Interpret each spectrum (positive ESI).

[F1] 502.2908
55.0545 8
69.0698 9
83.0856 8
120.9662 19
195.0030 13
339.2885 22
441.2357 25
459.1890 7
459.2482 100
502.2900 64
Level 3: C23H46NO7P | [M+Na]+ | LPE 18:1 or isomer. The chain is known only by its carbons and double bonds. Retention time: 461 s.
Annotated peaks: 502.2900 C23H46NNaO7P+ (precursor) | 459.2482 C21H41NaO7P+ (C2H5N lost) | 339.2885 C21H39O3+ | 195.0030 C3H9NaO6P+

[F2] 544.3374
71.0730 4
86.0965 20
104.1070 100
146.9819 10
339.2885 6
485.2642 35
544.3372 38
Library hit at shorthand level: LPC 18:1 | C26H52NO7P | [M+Na]+. The chain is known only by its carbons and double bonds. (lysophosphatidylcholine). Retention time: 462 s.
Annotated peaks: 544.3372 C26H52NNaO7P+ (precursor) | 485.2642 C23H43NaO7P+ (C3H9N lost) | 339.2885 C21H39O3+ | 146.9819 C2H5NaO4P+ | 104.1070 C5H14NO+ | 86.0965 C5H12N+

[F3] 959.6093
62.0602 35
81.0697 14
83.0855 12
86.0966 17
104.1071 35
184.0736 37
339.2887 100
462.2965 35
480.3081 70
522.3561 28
Composition C46H93N2O14P2+; not identified further. Class: Glycerophospholipids. This ion alone may not settle the call. Retention time: 462 s.
Annotated peaks: 480.3081 C23H47NO7P+ | 462.2965 C23H45NO6P+ | 339.2887 C21H39O3+ | 184.0736 C5H15NO4P+ | 104.1071 C5H14NO+ | 86.0966 C5H12N+ | 83.0855 C6H11+ | 81.0697 C6H9+ | 62.0602 C2H8NO+

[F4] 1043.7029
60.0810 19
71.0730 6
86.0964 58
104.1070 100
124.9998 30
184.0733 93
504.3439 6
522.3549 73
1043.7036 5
Composition C52H105N2O14P2+; not identified further. Class: Glycerophospholipids. Retention time: 464 s.
Annotated peaks: 1043.7036 C52H105N2O14P2+ (precursor) | 504.3439 C26H51NO6P+ | 184.0733 C5H15NO4P+ | 124.9998 C2H6O4P+ | 104.1070 C5H14NO+ | 86.0964 C5H12N+ | 60.0810 C3H10N+

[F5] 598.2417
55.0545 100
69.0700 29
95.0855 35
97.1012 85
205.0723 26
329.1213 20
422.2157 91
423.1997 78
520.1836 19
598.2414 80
Putatively Elexacaftor (C26H34F3N7O4S, [M+H]+): O(CC(C)(C)C(F)(F)F)c1ccn(-c2ccc(C(=O)NS(=O)(=O)c3cn(C)nc3C)c(N3CC(C)CC3(C)C)n2)n1. Retention time: 468 s.
Annotated peaks: 598.2414 C26H35F3N7O4S+ (precursor) | 520.1836 C24H28F2N5O4S+ (C2H7FN2 lost) | 97.1012 C7H13+ | 95.0855 C7H11+ | 69.0700 C5H9+ | 55.0545 C4H7+

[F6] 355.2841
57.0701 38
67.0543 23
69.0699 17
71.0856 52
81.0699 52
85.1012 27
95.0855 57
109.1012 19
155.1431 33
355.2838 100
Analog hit: MG 14:0 | [M+H-H2O]+ | delta +70.0419 | +C4H6O. That gives C21H39O4+. Treat the relationship as a lead only. Retention time: 470 s.
Annotated peaks: 355.2838 C21H39O4+ (precursor) | 155.1431 C10H19O+ | 109.1012 C8H13+ | 95.0855 C7H11+ | 85.1012 C6H13+ | 81.0699 C6H9+ | 71.0856 C5H11+ | 69.0699 C5H9+ | 67.0543 C5H7+ | 57.0701 C4H9+

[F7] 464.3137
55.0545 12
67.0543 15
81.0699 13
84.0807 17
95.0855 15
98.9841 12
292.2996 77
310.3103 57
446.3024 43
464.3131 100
Composition C23H47NO6P+; not identified further. Class: Glycerophospholipids. Retention time: 471 s.
Annotated peaks: 464.3131 C23H47NO6P+ (precursor) | 446.3024 C23H45NO5P+ (H2O lost) | 310.3103 C20H40NO+ | 292.2996 C20H38N+ | 98.9841 H4O4P+ | 95.0855 C7H11+ | 84.0807 C5H10N+ | 81.0699 C6H9+ | 67.0543 C5H7+ | 55.0545 C4H7+

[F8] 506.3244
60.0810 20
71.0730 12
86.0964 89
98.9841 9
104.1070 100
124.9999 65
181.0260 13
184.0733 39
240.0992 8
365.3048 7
Composition C25H49NO7P+; not identified further. Retention time: 472 s.
Annotated peaks: 365.3048 C23H41O3+ | 240.0992 C8H19NO5P+ | 184.0733 C5H15NO4P+ | 181.0260 C5H10O5P+ | 124.9999 C2H6O4P+ | 104.1070 C5H14NO+ | 98.9841 H4O4P+ | 86.0964 C5H12N+ | 60.0810 C3H10N+

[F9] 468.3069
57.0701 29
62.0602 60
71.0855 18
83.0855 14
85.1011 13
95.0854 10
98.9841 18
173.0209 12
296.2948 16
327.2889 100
Fragments are those of a lysophosphatidylethanolamine. Mass fits LPE 17:0, C22H46NO7P, as [M+H]+. Retention time: 473 s.
Annotated peaks: 327.2889 C20H39O3+ | 296.2948 C19H38NO+ | 173.0209 C3H10O6P+ | 98.9841 H4O4P+ | 95.0854 C7H11+ | 85.1011 C6H13+ | 83.0855 C6H11+ | 71.0855 C5H11+ | 62.0602 C2H8NO+ | 57.0701 C4H9+

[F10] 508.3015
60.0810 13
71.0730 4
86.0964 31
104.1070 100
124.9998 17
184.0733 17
Composition C24H47NO8P+; not identified further. Class: Glycerophospholipids. Retention time: 473 s.
Annotated peaks: 184.0733 C5H15NO4P+ | 124.9998 C2H6O4P+ | 104.1070 C5H14NO+ | 86.0964 C5H12N+ | 60.0810 C3H10N+

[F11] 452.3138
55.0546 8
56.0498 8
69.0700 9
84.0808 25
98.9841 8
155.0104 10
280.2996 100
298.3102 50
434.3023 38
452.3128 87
Lipid LPE O-17:1 (C22H46NO6P, [M+H]+); chains and positions are not fixed. Retention time: 478 s.
Annotated peaks: 452.3128 C22H47NO6P+ (precursor) | 434.3023 C22H45NO5P+ (H2O lost) | 298.3102 C19H40NO+ | 280.2996 C19H38N+ | 155.0104 C3H8O5P+ | 98.9841 H4O4P+ | 84.0808 C5H10N+ | 69.0700 C5H9+ | 56.0498 C3H6N+ | 55.0546 C4H7+

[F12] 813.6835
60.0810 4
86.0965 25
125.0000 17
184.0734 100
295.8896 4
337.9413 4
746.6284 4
Fragments are those of a sphingomyelin. Mass fits SM 42:2;O2, C47H93N2O6P, as [M+H]+. Retention time: 479 s.
Annotated peaks: 184.0734 C5H15NO4P+ | 125.0000 C2H6O4P+ | 86.0965 C5H12N+ | 60.0810 C3H10N+

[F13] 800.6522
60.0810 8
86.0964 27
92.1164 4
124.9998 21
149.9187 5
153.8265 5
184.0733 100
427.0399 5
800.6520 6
Lipid: PC O-38:2 (C46H90NO7P, [M+H]+). Retention time: 479 s.
Annotated peaks: 800.6520 C46H91NO7P+ (precursor) | 184.0733 C5H15NO4P+ | 124.9998 C2H6O4P+ | 86.0964 C5H12N+ | 60.0810 C3H10N+

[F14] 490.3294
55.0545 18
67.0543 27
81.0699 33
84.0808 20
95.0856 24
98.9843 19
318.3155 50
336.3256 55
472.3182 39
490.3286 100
Ion C25H49NO6P+, likely [M+H]+ of C25H48NO6P; structure open. Class: Glycerophospholipids. Retention time: 480 s.
Candidates for C25H48NO6P [M+H]+, with the chance of each: CCCCCC=CCC=CCC=CCCCCCCCNCCOP(=O)(O)OCC(O)CO (in silico) 0.06 | other 0.94
Annotated peaks: 490.3286 C25H49NO6P+ (precursor) | 472.3182 C25H47NO5P+ (H2O lost) | 336.3256 C22H42NO+ | 318.3155 C22H40N+ | 98.9843 H4O4P+ | 95.0856 C7H11+ | 84.0808 C5H10N+ | 81.0699 C6H9+ | 67.0543 C5H7+ | 55.0545 C4H7+

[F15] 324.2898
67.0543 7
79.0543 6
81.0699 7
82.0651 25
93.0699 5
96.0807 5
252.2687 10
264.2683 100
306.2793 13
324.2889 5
[M+H-H2O]+ of Cer 18:1;O2/2:0, C20H39NO3; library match, given at the level the spectrum supports. Retention time: 480 s.
Annotated peaks: 324.2889 C20H38NO2+ (precursor) | 306.2793 C20H36NO+ (H2O lost) | 264.2683 C18H34N+ (C2H4O2 lost) | 252.2687 C17H34N+ (C3H4O2 lost) | 96.0807 C6H10N+ | 93.0699 C7H9+ | 82.0651 C5H8N+ | 81.0699 C6H9+ | 79.0543 C6H7+ | 67.0543 C5H7+

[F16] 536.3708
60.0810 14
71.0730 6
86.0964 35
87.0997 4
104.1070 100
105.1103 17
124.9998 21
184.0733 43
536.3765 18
LPC 19:1, C27H54NO7P, [M+H]+; lysophosphatidylcholine by its class-specific fragments. Retention time: 482 s.
Annotated peaks: 536.3765 C27H55NO7P+ (precursor) | 184.0733 C5H15NO4P+ | 124.9998 C2H6O4P+ | 104.1070 C5H14NO+ | 86.0964 C5H12N+ | 60.0810 C3H10N+

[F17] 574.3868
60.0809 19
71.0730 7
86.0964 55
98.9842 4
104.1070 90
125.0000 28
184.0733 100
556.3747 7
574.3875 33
LPC 22:3, C30H56NO7P, [M+H]+; lysophosphatidylcholine by its class-specific fragments. Retention time: 482 s.
Annotated peaks: 574.3875 C30H57NO7P+ (precursor) | 556.3747 C30H55NO6P+ (H2O lost) | 184.0733 C5H15NO4P+ | 125.0000 C2H6O4P+ | 104.1070 C5H14NO+ | 98.9842 H4O4P+ | 86.0964 C5H12N+ | 60.0809 C3H10N+

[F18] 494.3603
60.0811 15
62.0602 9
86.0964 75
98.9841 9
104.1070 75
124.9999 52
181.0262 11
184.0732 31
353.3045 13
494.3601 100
Lipid LPC O-17:1 (C25H52NO6P, [M+H]+); chains and positions are not fixed. Retention time: 483 s.
Annotated peaks: 494.3601 C25H53NO6P+ (precursor) | 353.3045 C22H41O3+ | 184.0732 C5H15NO4P+ | 181.0262 C5H10O5P+ | 124.9999 C2H6O4P+ | 104.1070 C5H14NO+ | 98.9841 H4O4P+ | 86.0964 C5H12N+ | 62.0602 C2H8NO+ | 60.0811 C3H10N+

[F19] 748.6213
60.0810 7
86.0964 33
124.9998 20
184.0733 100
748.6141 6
[M+H]+ of PC O-34:0, C42H86NO7P (rule-based lipid annotation). Retention time: 484 s.
Annotated peaks: 748.6141 C42H87NO7P+ (precursor) | 184.0733 C5H15NO4P+ | 124.9998 C2H6O4P+ | 86.0964 C5H12N+ | 60.0810 C3H10N+

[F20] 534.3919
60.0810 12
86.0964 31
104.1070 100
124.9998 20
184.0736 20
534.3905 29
Composition C28H57NO6P+; not identified further. Class: Glycerophospholipids. Retention time: 485 s.
Annotated peaks: 534.3905 C28H57NO6P+ (precursor) | 184.0736 C5H15NO4P+ | 124.9998 C2H6O4P+ | 104.1070 C5H14NO+ | 86.0964 C5H12N+ | 60.0810 C3H10N+

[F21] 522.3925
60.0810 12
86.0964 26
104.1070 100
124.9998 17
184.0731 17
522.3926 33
Lipid LPC O-19:1 (C27H56NO6P, [M+H]+); chains and positions are not fixed. Retention time: 492 s.
Annotated peaks: 522.3926 C27H57NO6P+ (precursor) | 184.0731 C5H15NO4P+ | 124.9998 C2H6O4P+ | 104.1070 C5H14NO+ | 86.0964 C5H12N+ | 60.0810 C3H10N+

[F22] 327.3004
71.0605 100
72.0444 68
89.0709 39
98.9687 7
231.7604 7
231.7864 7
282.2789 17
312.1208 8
Ion C19H39N2O2+, likely [M+H]+ of C19H38N2O2; structure open. Retention time: 492 s.
Candidates for C19H38N2O2 [M+H]+, with the chance of each: CCCCCCCCCCCCCCCC(=O)NCCNC=O (in silico) 0.07 | N-(3-amino-3-oxopropyl)hexadecanamide, CCCCCCCCCCCCCCCC(=O)NCCC(N)=O 0.04 | other 0.89
Annotated peaks: 282.2789 C18H36NO+ (CH3NO lost) | 89.0709 C3H9N2O+ | 72.0444 C3H6NO+ | 71.0605 C3H7N2+

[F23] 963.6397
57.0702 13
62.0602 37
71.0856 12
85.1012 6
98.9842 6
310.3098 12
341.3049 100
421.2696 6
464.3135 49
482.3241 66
Composition C46H97N2O14P2+; not identified further. Class: Glycerophospholipids. Retention time: 492 s.
Annotated peaks: 482.3241 C23H49NO7P+ | 464.3135 C23H47NO6P+ | 421.2696 C23H37N2O5+ | 341.3049 C21H41O3+ | 310.3098 C20H40NO+ | 98.9842 H4O4P+ | 85.1012 C6H13+ | 71.0856 C5H11+ | 62.0602 C2H8NO+ | 57.0702 C4H9+

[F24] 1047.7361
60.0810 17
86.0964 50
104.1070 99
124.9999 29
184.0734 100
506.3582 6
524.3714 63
Composition C52H109N2O14P2+; not identified further. Class: Glycerophospholipids. Retention time: 493 s.
Annotated peaks: 184.0734 C5H15NO4P+ | 124.9999 C2H6O4P+ | 104.1070 C5H14NO+ | 86.0964 C5H12N+ | 60.0810 C3H10N+

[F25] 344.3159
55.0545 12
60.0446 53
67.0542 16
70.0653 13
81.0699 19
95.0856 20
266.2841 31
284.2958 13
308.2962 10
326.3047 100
Lipid Cer 20:0;O2 (C20H41NO3, [M+H]+); chains and positions are not fixed. Retention time: 493 s.
Annotated peaks: 326.3047 C20H40NO2+ (H2O lost) | 284.2958 C18H38NO+ (C2H4O2 lost) | 266.2841 C18H36N+ (C2H6O3 lost) | 95.0856 C7H11+ | 81.0699 C6H9+ | 70.0653 C4H8N+ | 67.0542 C5H7+ | 60.0446 C2H6NO+ | 55.0545 C4H7+

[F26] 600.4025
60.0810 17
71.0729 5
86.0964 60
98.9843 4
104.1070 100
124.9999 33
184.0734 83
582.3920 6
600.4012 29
[M+H]+ of LPC 24:4, C32H58NO7P (rule-based lipid annotation). Retention time: 493 s.
Annotated peaks: 600.4012 C32H59NO7P+ (precursor) | 582.3920 C32H57NO6P+ (H2O lost) | 184.0734 C5H15NO4P+ | 124.9999 C2H6O4P+ | 104.1070 C5H14NO+ | 98.9843 H4O4P+ | 86.0964 C5H12N+ | 60.0810 C3H10N+

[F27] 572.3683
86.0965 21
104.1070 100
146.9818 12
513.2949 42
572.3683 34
Ion C28H56NNaO7P+, likely [M+Na]+ of C28H56NO7P; structure open. Class: Glycerophospholipids. Retention time: 498 s.
Annotated peaks: 572.3683 C28H56NNaO7P+ (precursor) | 513.2949 C25H47NaO7P+ (C3H9N lost) | 146.9818 C2H5NaO4P+ | 104.1070 C5H14NO+ | 86.0965 C5H12N+

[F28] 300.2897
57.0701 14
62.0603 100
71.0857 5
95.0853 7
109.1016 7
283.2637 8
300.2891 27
Putatively Palmitoylethanolamide (C18H37NO2, [M+H]+): CCCCCCCCCCCCCCCC(=O)NCCO Chain, branch and double-bond positions are not determined. Compound class: Carboximidic acids and derivatives. Retention time: 498 s.
Annotated peaks: 300.2891 C18H38NO2+ (precursor) | 283.2637 C18H35O2+ (NH3 lost) | 109.1016 C8H13+ | 95.0853 C7H11+ | 71.0857 C5H11+ | 62.0603 C2H8NO+ | 57.0701 C4H9+

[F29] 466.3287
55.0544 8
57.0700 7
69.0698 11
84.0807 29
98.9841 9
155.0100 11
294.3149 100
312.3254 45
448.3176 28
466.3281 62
Composition C23H49NO6P+; not identified further. Class: Glycerophospholipids. Retention time: 501 s.
Annotated peaks: 466.3281 C23H49NO6P+ (precursor) | 448.3176 C23H47NO5P+ (H2O lost) | 312.3254 C20H42NO+ | 294.3149 C20H40N+ | 155.0100 C3H8O5P+ | 98.9841 H4O4P+ | 84.0807 C5H10N+ | 69.0698 C5H9+ | 57.0700 C4H9+ | 55.0544 C4H7+

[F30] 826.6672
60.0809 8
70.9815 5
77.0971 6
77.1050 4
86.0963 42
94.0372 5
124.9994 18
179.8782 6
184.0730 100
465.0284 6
Lipid: PC O-40:3 (C48H92NO7P, [M+H]+). Sum composition; the individual chains are not resolved. Retention time: 503 s.
Annotated peaks: 184.0730 C5H15NO4P+ | 124.9994 C2H6O4P+ | 86.0963 C5H12N+ | 60.0809 C3H10N+

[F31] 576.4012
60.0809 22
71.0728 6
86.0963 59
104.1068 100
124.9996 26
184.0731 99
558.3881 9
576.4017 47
Fragments are those of a lysophosphatidylcholine. Mass fits LPC 22:2, C30H58NO7P, as [M+H]+. Retention time: 504 s.
Annotated peaks: 576.4017 C30H59NO7P+ (precursor) | 184.0731 C5H15NO4P+ | 124.9996 C2H6O4P+ | 104.1068 C5H14NO+ | 86.0963 C5H12N+ | 60.0809 C3H10N+

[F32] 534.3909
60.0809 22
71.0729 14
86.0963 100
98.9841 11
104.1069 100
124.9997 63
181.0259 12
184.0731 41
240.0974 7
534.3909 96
Composition C28H57NO6P+; not identified further. Class: Glycerophospholipids. Retention time: 506 s.
Annotated peaks: 534.3909 C28H57NO6P+ (precursor) | 184.0731 C5H15NO4P+ | 181.0259 C5H10O5P+ | 124.9997 C2H6O4P+ | 104.1069 C5H14NO+ | 98.9841 H4O4P+ | 86.0963 C5H12N+ | 60.0809 C3H10N+

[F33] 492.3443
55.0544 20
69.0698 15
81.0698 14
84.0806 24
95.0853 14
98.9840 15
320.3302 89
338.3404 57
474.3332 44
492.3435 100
Lipid LPE O-20:2 (C25H50NO6P, [M+H]+); chains and positions are not fixed. Retention time: 506 s.
Annotated peaks: 492.3435 C25H51NO6P+ (precursor) | 474.3332 C25H49NO5P+ (H2O lost) | 320.3302 C22H42N+ | 98.9840 H4O4P+ | 95.0853 C7H11+ | 84.0806 C5H10N+ | 81.0698 C6H9+ | 69.0698 C5H9+ | 55.0544 C4H7+

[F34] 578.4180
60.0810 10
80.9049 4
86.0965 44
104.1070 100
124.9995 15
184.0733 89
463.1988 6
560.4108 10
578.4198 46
lysophosphatidylcholine; LPC 22:1; C30H60NO7P; [M+H]+. Retention time: 530 s.
Annotated peaks: 578.4198 C30H61NO7P+ (precursor) | 184.0733 C5H15NO4P+ | 124.9995 C2H6O4P+ | 104.1070 C5H14NO+ | 86.0965 C5H12N+ | 60.0810 C3H10N+

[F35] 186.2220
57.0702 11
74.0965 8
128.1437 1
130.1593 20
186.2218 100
Level 2: Tributylamine | C12H27N | [M+H]+ | CCCCN(CCCC)CCCC. Retention time: 542 s.
Annotated peaks: 186.2218 C12H28N+ (precursor) | 130.1593 C8H20N+ (*N(CCCC)CCCC) | 128.1437 C8H18N+ (*N(CCCC)CCCC) | 74.0965 C4H12N+ | 57.0702 C4H9+ (*CCCC)

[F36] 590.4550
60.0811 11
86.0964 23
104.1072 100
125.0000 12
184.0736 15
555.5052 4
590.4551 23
Composition C32H65NO6P+; not identified further. Class: Glycerophospholipids. Retention time: 546 s.
Annotated peaks: 590.4551 C32H65NO6P+ (precursor) | 184.0736 C5H15NO4P+ | 125.0000 C2H6O4P+ | 104.1072 C5H14NO+ | 86.0964 C5H12N+ | 60.0811 C3H10N+

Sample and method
Sample origin: Homo sapiens
Instrument: Q Exactive
Clinical group: cystic fibrosis
Treatment: before Trikafta
Dataset: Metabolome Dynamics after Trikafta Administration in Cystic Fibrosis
Keywords: Cystic fibrosis, TRIKAFTA
